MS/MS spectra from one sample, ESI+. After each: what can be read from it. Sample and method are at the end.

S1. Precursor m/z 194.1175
89.0602 15% / 107.0507 3% = C7H7O+ loss of C4H9NO / 109.9603 2% / 114.1293 2% / 133.0862 3% / 135.0441 47% = C8H7O2+ loss of C3H9N / 136.0492 4% / 141.9705 3% / 142.9805 3% / 170.9756 6% / 172.9796 2% / 188.9273 3% / 194.1175 100% = C11H16NO2+ precursor
Ion formula C11H16NO2+; adduct and structure open. (p = 0.99). Observed at 0.3 min.

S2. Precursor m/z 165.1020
84.9602 25% / 102.9706 7% / 106.0654 17% = C7H8N+ loss of C2H5NO / 107.0495 4% / 108.0685 8% / 120.0809 32% = C8H10N+ loss of CH3NO / 121.0762 8% = C7H9N2+ loss of C2H4O / 122.0604 4% / 123.0918 100% = C7H11N2+ loss of C2H2O / 124.0758 46% = C7H10NO+ loss of C2H3N / 124.0950 8% / 125.0793 4% / 125.1074 30% / 126.0914 20% = C7H12NO+ loss of C2HN / 128.9865 8% / 129.9857 6% / 141.9781 5% / 143.0021 18% / 144.0014 13% / 147.0916 9% = C9H11N2+ loss of H2O / 149.0709 62% = C8H9N2O+ loss of CH4 / 165.1019 79% = C9H13N2O+ precursor
Ion formula C9H13N2O+; adduct and structure open. (p = 0.97). Observed at 0.6 min.

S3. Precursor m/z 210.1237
149.0709 12% = C8H9N2O+ loss of C2H7NO / 160.0630 4% / 175.0865 77% = C10H11N2O+ loss of H2O + NH3 / 176.0900 10% / 192.0765 13% / 192.1132 7% = C10H14N3O+ loss of H2O / 193.0970 100% = C10H13N2O2+ loss of NH3 / 194.1005 13% / 210.1237 29% = C10H16N3O2+ precursor
Ion formula C10H16N3O2+; adduct and structure open. Class: Benzene and substituted derivatives. (p = 1.00). Observed at 0.5 min.

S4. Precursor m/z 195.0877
89.0602 10% / 114.1279 8% / 116.9662 5% / 130.9817 4% / 135.0444 16% / 135.0557 23% = C7H7N2O+ loss of CH4N2O / 144.9975 9% / 161.0344 10% / 172.9529 6% / 172.9922 11% / 177.1024 5% / 178.0610 100% = C8H8N3O2+ loss of NH3 / 179.0648 10%
Ion formula C8H11N4O2+; adduct and structure open. (p = 1.00). Observed at 0.7 min.
Structure candidates for C8H10N4O2 [M+H]+, most likely first: [3-(carbamoylamino)phenyl]urea, NC(=O)Nc1cccc(NC(N)=O)c1, p=38%; 3-(2-carbamoylhydrazinyl)benzamide, NC(=O)NNc1cccc(C(N)=O)c1, p=4%; none of these, p=58%

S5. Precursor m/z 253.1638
84.9610 6% / 87.0455 15% = C4H7O2+ / 89.0602 67% = C4H9O2+ / 103.0757 100% = C5H11O2+ / 133.0861 33% / 147.1031 12% = C7H15O3+ / 149.0723 7% / 169.9336 6% / 175.0886 5% / 192.0769 69% / 193.0837 5% / 193.0993 7% / 201.9241 5% / 203.9396 6% / 209.1033 68% = C8H17O6+ loss of C3H8 / 209.1415 23% / 213.9225 35% / 219.1166 21% / 231.9364 16% / 236.1415 5% / 236.9423 7% / 253.1668 5% = C11H25O6+ precursor
C11H25O6+; most likely C11H24O6 as [M+H]+. No structure assigned. Class: Organooxygen compounds. (p = 0.97). Observed at 0.3 min.
Structure candidates for C11H24O6 [M+H]+, most likely first: 2,5,8,11,14-Pentaoxahexadecan-16-ol, COCCOCCOCCOCCOCCO, p=11%; none of these, p=89%

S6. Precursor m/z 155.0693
82.0663 5% / 83.0505 36% = C5H7O+ loss of C3H4O2 / 93.0712 5% = C7H9+ loss of CH2O3 / 95.0506 3% = C6H7O+ loss of C2H4O2 / 95.0871 5% / 99.0454 12% = C5H7O2+ loss of C3H4O / 101.0612 27% = C5H9O2+ loss of C3H2O / 109.0662 5% = C7H9O+ loss of CH2O2 / 109.1024 6% / 110.0728 4% / 111.0445 37% = C6H7O2+ loss of C2H4O / 111.0756 11% / 111.0821 4% = C7H11O+ loss of CO2 / 113.0613 16% = C6H9O2+ loss of C2H2O / 127.0685 3% / 127.0771 20% = C7H11O2+ loss of CO / 129.0563 17% = C6H9O3+ loss of C2H2 / 137.0604 8% = C8H9O2+ loss of H2O / 155.0701 100%
Ion formula C8H11O3+; adduct and structure open. Possibly formed in the source. (p = 0.91). Observed at 0.1 min.

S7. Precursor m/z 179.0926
95.0608 30% = C5H7N2+ loss of C3H4N2O / 120.0573 5% / 137.0822 100% = C6H9N4+ loss of C2H2O / 138.0862 6% / 161.0841 4% = C8H9N4+ loss of H2O / 179.0926 15% = C8H11N4O+ precursor
C8H11N4O+; most likely C8H10N4O as [M+H]+. No structure assigned. (p = 0.91). Observed at 0.1 min.

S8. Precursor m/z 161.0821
79.0297 12% = C4H3N2+ loss of C4H6N2 / 80.0501 3% / 92.0500 10% = C6H6N+ loss of C2H3N3 / 93.0452 60% = C5H5N2+ loss of C3H4N2 / 94.0406 3% / 94.0484 3% / 95.0608 19% = C5H7N2+ loss of C3H2N2 / 96.0448 24% / 105.0451 3% / 107.0607 6% = C6H7N2+ loss of C2H2N2 / 108.0560 8% = C5H6N3+ loss of C3H3N / 110.0603 3% / 111.0556 10% / 119.0606 22% = C7H7N2+ loss of CH2N2 / 120.0558 90% = C6H6N3+ loss of C2H3N / 121.0644 24% / 134.0713 18% = C7H8N3+ loss of HCN / 136.0505 5% / 161.0821 100% = C8H9N4+ precursor
Ion formula C8H9N4+; adduct and structure open. (p = 1.00). Observed at 0.1 min.

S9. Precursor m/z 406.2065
83.0502 4% / 111.0454 13% = C6H7O2+ / 129.0560 5% = C6H9O3+ / 155.0701 85% / 156.0751 6% / 173.0833 36% / 217.1096 20% / 336.0229 4% / 345.1588 5% = C16H25O8+ loss of C2H7NO / 389.1796 100% = C18H29O9+ loss of NH3 / 390.1912 25%
Ion formula C18H32NO9+; adduct and structure open. Class: Carboxylic acids and derivatives. (p = 0.99). Observed at 0.2 min.

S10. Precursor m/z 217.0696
83.0497 9% = C5H7O+ / 85.0660 2% / 87.0453 2% / 89.0247 2% / 89.0611 4% / 100.1125 7% / 101.0601 7% = C5H9O2+ / 101.1170 6% / 111.0443 29% = C6H7O2+ / 112.0478 3% / 114.0930 2% / 127.0756 3% / 129.0547 11% / 142.0411 2% / 155.0702 59% / 156.0737 8% / 173.0808 36% = C7H10N4Na+ loss of CO2 / 174.0869 4% / 194.9435 11% / 199.0973 4% / 200.0460 11% / 217.0697 100% = C8H10N4NaO2+ precursor
Ion formula C8H10N4NaO2+; adduct and structure open. Another ion of the same compound would help confirm this. (p = 0.98). Observed at 0.7 min.

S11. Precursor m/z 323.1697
89.0607 3% / 101.0609 3% / 111.0444 30% = C6H7O2+ / 129.0556 5% = C6H9O3+ / 132.1030 3% / 155.0701 48% / 156.0746 4% / 173.0807 58% = C8H13O4+ / 199.0979 4% / 217.1070 100% = C10H17O5+ / 218.1138 15% / 261.1348 6% = C12H21O6+ loss of C2H6O2
Ion formula C14H27O8+; adduct and structure open. Class: Fatty Acyls. (p = 0.98). Observed at 0.4 min.

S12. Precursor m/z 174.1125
83.0496 1% / 84.9602 1% / 87.0445 1% / 100.0760 15% = C5H10NO+ loss of C3H6O2 / 100.9913 1% / 101.0599 1% = C5H9O2+ loss of C3H7NO / 101.0792 1% / 111.0444 1% = C6H7O2+ loss of C2H9NO / 113.9639 2% / 114.0915 6% = C6H12NO+ loss of C2H4O2 / 115.0996 4% / 119.0016 1% / 128.1434 1% / 128.9507 1% / 129.0545 1% / 131.9741 1% / 146.0810 2% = C6H12NO3+ loss of C2H4 / 146.9609 1% / 151.9375 1% / 155.0701 1% / 165.0070 1% / 174.1124 100% = C8H16NO3+ precursor
Ion formula C8H16NO3+; adduct and structure open. (p = 0.99). Observed at 0.4 min.

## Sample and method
Species: Homo sapiens
Mass spectrometer: Q Exactive
Study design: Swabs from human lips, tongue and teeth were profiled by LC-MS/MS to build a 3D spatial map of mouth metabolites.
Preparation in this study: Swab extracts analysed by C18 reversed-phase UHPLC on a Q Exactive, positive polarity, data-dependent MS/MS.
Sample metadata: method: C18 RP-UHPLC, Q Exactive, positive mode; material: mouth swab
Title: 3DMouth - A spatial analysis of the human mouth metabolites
